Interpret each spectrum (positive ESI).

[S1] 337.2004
strong (>30%): 273.1849 [C18H25O2+ (CH2O2 + H2O lost)] 291.1960 [C18H27O3+ (CH2O2 lost)] 301.1797 [C19H25O3+ (2 H2O lost)] 319.1912 [C19H27O4+ (H2O lost)]
medium (5-30%): 81.0706 [C6H9+] 93.0706 [C7H9+] 95.0862 [C7H11+] 193.0858 [C11H13O3+] 203.1067 [C13H15O2+] 255.1747 [C18H23O+ (CH6O4 lost)] 283.1691 [C19H23O2+ (3 H2O lost)] 301.2152 319.2309 337.2029 [C19H29O5+ (precursor)]
Annotation: The ion is C19H29O5+. It comes off at 284 s.

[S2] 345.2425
strong (>30%): 253.1951 [C19H25+ (C3H8O3 lost)] 327.2319 [C22H31O2+ (H2O lost)]
medium (5-30%): 81.0706 [C6H9+] 95.0862 [C7H11+] 107.0860 [C8H11+] 121.1014 135.1169 145.1010 [C11H13+] 147.1166 149.1326 [C11H17+] 159.1167 [C12H15+] 171.1168 [C13H15+] 254.2036 345.2417 [C22H33O3+ (precursor)]
Annotation: The ion is C22H33O3+. It comes off at 287 s.
Possible structures (probability): Dinorhyocholic acid, CC(C(=O)O)C1CCC2C3C(O)C(O)C4CC(O)CCC4(C)C3CCC12C as [M+H-2H2O]+, p=17%; CC1C(=O)OC2CC3C4CCC5CC6OC6CC5(C)C4CCC3(C)C21 as [M+H]+, p=9%; CC1C(=O)OC2CC3C4CCC5CC(O)C(O)CC5(C)C4CCC3(C)C21 as [M+H-H2O]+, p=7%; CC(C(=O)O)C1CCC2C3CC(=O)C45CC4CCC5(C)C3CCC12C as [M+H]+, p=4%; CC1C(=O)OC2CC3C4CCC5CC(=O)CCC5(C)C4CCC3(C)C21 as [M+H]+, p=4%; other, p=59%

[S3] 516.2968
strong (>30%): 126.0223 [C2H8NO3S+] 337.2527 [C24H33O+] 462.2675 [C26H40NO4S+ (3 H2O lost)]
medium (5-30%): 95.0864 [C7H11+] 185.1331 [C14H17+] 193.1231 208.0649 [C7H14NO4S+] 209.1328 [C16H17+] 211.1327 213.1647 [C16H21+] 227.1435 [C16H19O+] 227.1802 [C17H23+] 293.2125 319.2423 [C24H31+]
Annotation: Tentative: Taurocholic acid (C26H45NO7S, [M+H]+), CC(CCC(=O)NCCS(=O)(=O)O)C1CCC2C3C(O)CC4CC(O)CCC4(C)C3CC(O)C12C, or a close isomer. Compound class: Lipids and lipid-like molecules > Steroids and steroid derivatives. It comes off at 300 s.

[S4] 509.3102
strong (>30%): 509.3102 [C28H45O8+ (precursor)]
medium (5-30%): 79.0549 [C6H7+] 81.0705 [C6H9+] 93.0704 [C7H9+] 95.0859 [C7H11+] 107.0855 [C8H11+] 109.1014 [C8H13+] 121.1014 125.0958 [C8H13O+] 131.0858 [C10H11+] 133.1015 145.1010 [C11H13+] 147.1168 161.1326 [C12H17+]
Annotation: Best ion formula, uncertain: C28H45O8+. It comes off at 308 s.

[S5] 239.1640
strong (>30%): 87.0446 [C4H7O2+] 95.0860 [C7H11+] 97.0652 [C6H9O+] 109.1014 [C8H13+] 113.0600 [C6H9O2+] 119.0861 [C9H11+] 123.0805 [C8H11O+] 193.1589 [C13H21O+ (CH2O2 lost)] 221.1535 [C14H21O2+ (H2O lost)] 239.1632 [C14H23O3+ (precursor)]
medium (5-30%): 105.0704 [C8H9+] 161.1327 [C12H17+ (C2H6O3 lost)] 179.1428 [C12H19O+ (C2H4O2 lost)] 203.1426 [C14H19O+ (2 H2O lost)]
Annotation: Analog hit: 5-hydroxyculmorin | CC1(C)C(O)CCC2(C)C3C(O)CC2(C)C(O)C31 | [M+H-H2O]+ | delta +1.9793 | +O -CH2. That gives C14H23O3+. Treat the relationship as a lead only. It comes off at 310 s.

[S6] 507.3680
strong (>30%): 79.0549 [C6H7+] 81.0704 [C6H9+] 93.0704 [C7H9+] 95.0859 [C7H11+] 99.0811 [C6H11O+] 105.0704 [C8H9+] 107.0860 [C8H11+] 119.0859 [C9H11+] 121.1014 145.1014 [C11H13+] 159.1169 [C12H15+] 161.1322 [C12H17+] 221.1534 [C14H21O2+] 461.3287
Annotation: The ion is C30H51O6+. It comes off at 356 s.

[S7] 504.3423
strong (>30%): 86.0970 [C5H12N+] 104.1074 [C5H14NO+] 184.0733 [C5H15NO4P+] 504.3451 [C26H51NO6P+ (precursor)]
medium (5-30%): 125.0000 [C2H6O4P+] 181.0261 [C5H10O5P+] 240.0995 [C8H19NO5P+]
weak (<5%): 81.0706 [C6H9+] 95.0861 363.2898
Annotation: Ion C26H51NO6P+, likely [M+H]+ of C26H50NO6P; structure open. Class: Glycerophospholipids. It comes off at 358 s.

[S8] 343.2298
strong (>30%): 87.0268 [C4H7S+] 135.1169 293.1932 [C18H29OS+ (CH6O2 lost)] 311.2038 [C18H31O2S+ (CH4O lost)] 325.2199 [C19H33O2S+ (H2O lost)] 343.2303 [C19H35O3S+ (precursor)]
medium (5-30%): 81.0705 [C6H9+] 93.0705 [C7H9+] 95.0861 [C7H11+] 97.1018 [C7H13+] 107.0859 [C8H11+] 129.0737 [C7H13S+] 131.0893 [C7H15S+] 227.1100 [C12H19O2S+]
Annotation: Best ion formula, uncertain: C19H35O3S+. It comes off at 371 s.

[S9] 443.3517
strong (>30%): 149.0961 [C10H13O+] 425.3422 [C29H45O2+ (H2O lost)]
medium (5-30%): 81.0705 [C6H9+] 93.0703 [C7H9+] 95.0857 [C7H11+] 107.0859 [C8H11+] 109.1015 [C8H13+] 133.1012 145.1009 [C11H13+] 159.1170 [C12H15+] 165.0911 189.1275 [C13H17O+] 255.2113 443.3511 [C29H47O3+ (precursor)]
Annotation: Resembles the [M+H-H2O]+ spectrum of cholestan-6-oxo-3,5-diol (LMST01010126) (CC(C)CCCC(C)C1CCC2C3CC(=O)C4(O)CC(O)CCC4(C)C3CCC12C, m/z 401.3414); the precursor differs by +C2H2O. That gives C29H47O3+. Treat the relationship as a lead only. It comes off at 372 s.

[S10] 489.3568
strong (>30%): 79.0548 [C6H7+] 81.0705 [C6H9+] 95.0861 [C7H11+] 109.1017 [C8H13+] 119.0860 [C9H11+] 121.1014 161.1323 [C12H17+] 471.3481 [C30H47O4+ (H2O lost)]
medium (5-30%): 93.0705 [C7H9+] 107.0861 [C8H11+] 131.0861 [C10H11+] 145.1009 [C11H13+] 249.1863 [C16H25O2+] 359.2949 [C24H39O2+]
Annotation: The ion is C30H49O5+. It comes off at 388 s.

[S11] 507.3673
strong (>30%): 81.0707 [C6H9+] 93.0705 [C7H9+] 95.0860 [C7H11+] 105.0704 [C8H9+] 107.0860 [C8H11+] 109.1017 [C8H13+] 119.0862 [C9H11+] 121.1018 125.0964 [C8H13O+] 133.1013 145.1014 [C11H13+] 147.1169 161.1330 [C12H17+] 471.3516
Annotation: The ion is C30H51O6+. It comes off at 388 s.

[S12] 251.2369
strong (>30%): 81.0706 [C6H9+] 95.0861 [C7H11+] 109.1018 [C8H13+] 121.1016 169.1589 [C11H21O+ (C6H10 lost)] 251.2369 [C17H31O+ (precursor)]
medium (5-30%): 83.0863 [C6H11+] 93.0707 [C7H9+] 97.1020 [C7H13+] 107.0863 [C8H11+] 123.1173 [C9H15+] 135.1175 141.1274 [C9H17O+] 153.1273 [C10H17O+ (C7H14 lost)]
Annotation: The ion is C17H31O+. It comes off at 397 s.

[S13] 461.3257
strong (>30%): 165.0911 [C10H13O2+]
medium (5-30%): 81.0704 [C6H9+] 95.0862 [C7H11+] 97.1017 [C7H13+] 107.0860 [C8H11+] 109.1015 [C8H13+] 111.0444 [C6H7O2+] 119.0860 [C9H11+] 133.1014 149.0964 [C10H13O+] 443.3080 461.3268 [C28H45O5+ (precursor)]
weak (<5%): 121.1016 221.1538 [C14H21O2+]
Annotation: The ion is C28H45O5+. It comes off at 402 s.
Possible structures for C28H44O5 [M+H]+ (probability): Cc1c(C)c2c(c(C)c1OC(=O)CCC(=O)O)CCC(C)(CCCC(C)CCCC(C)C)O2, p=10%; Cc1c(C)c2c(c(C)c1O)CCC(C)(CCCC(C)CCCC(C)CCCC(=O)C(=O)O)O2 (in silico), p=4%; Cc1c(C)c(C(CC(=O)O)C(=O)O)c(C)c2c1OC(C)(CCCC(C)CCCC(C)C)CC2, p=4%; other, p=82%

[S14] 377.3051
strong (>30%): 359.2946 [C24H39O2+ (H2O lost)] 377.3057 [C24H41O3+ (precursor)]
medium (5-30%): 81.0706 [C6H9+] 99.0808 [C6H11O+] 109.0651 [C7H9O+] 119.0857 [C9H11+] 125.0965 [C8H13O+] 147.1170 161.1325 [C12H17+] 165.1277 [C11H17O+] 221.1897 [C15H25O+] 237.1487 [C14H21O3+] 261.2213 [C18H29O+] 293.2109 [C18H29O3+ (C6H12 lost)]
Annotation: The ion is C24H41O3+. It comes off at 405 s.

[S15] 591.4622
strong (>30%): 81.0705 [C6H9+] 95.0860 [C7H11+] 107.0858 [C8H11+] 121.1012 147.1170 277.2161 [C18H29O2+] 295.2268 [C18H31O3+]
medium (5-30%): 93.0703 [C7H9+] 105.0705 [C8H9+] 119.0861 [C9H11+] 135.1167 161.1322 [C12H17+] 387.3281 555.4420 [C36H59O4+ (2 H2O lost)]
Annotation: The ion is C36H63O6+. It comes off at 417 s.

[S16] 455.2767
strong (>30%): 98.9846 [H4O4P+] 155.0105 [C3H8O5P+]
medium (5-30%): 83.0862 [C6H11+] 95.0863 [C7H11+] 97.1016 [C7H13+] 173.0211 [C3H10O6P+] 229.0477 [C6H14O7P+] 405.3365
weak (<5%): 81.0705 [C6H9+] 109.1017 387.3249
Annotation: Ion C21H44O8P+, likely [M+H]+ of C21H43O8P; structure open. It comes off at 464 s.

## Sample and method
Species: Mus musculus
Instrument: Q Exactive
Preparation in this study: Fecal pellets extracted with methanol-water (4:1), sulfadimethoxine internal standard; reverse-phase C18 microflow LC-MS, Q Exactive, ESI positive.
Health: healthy
Material: feces
Diet phase: returned to normal diet
Extract: methanol-water (4:1)
Time: day 75
Method: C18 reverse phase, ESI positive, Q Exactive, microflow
Treatment: iron-supplemented diet (0.6% Fe)
Project: 09182020 Mouse diet study microflow
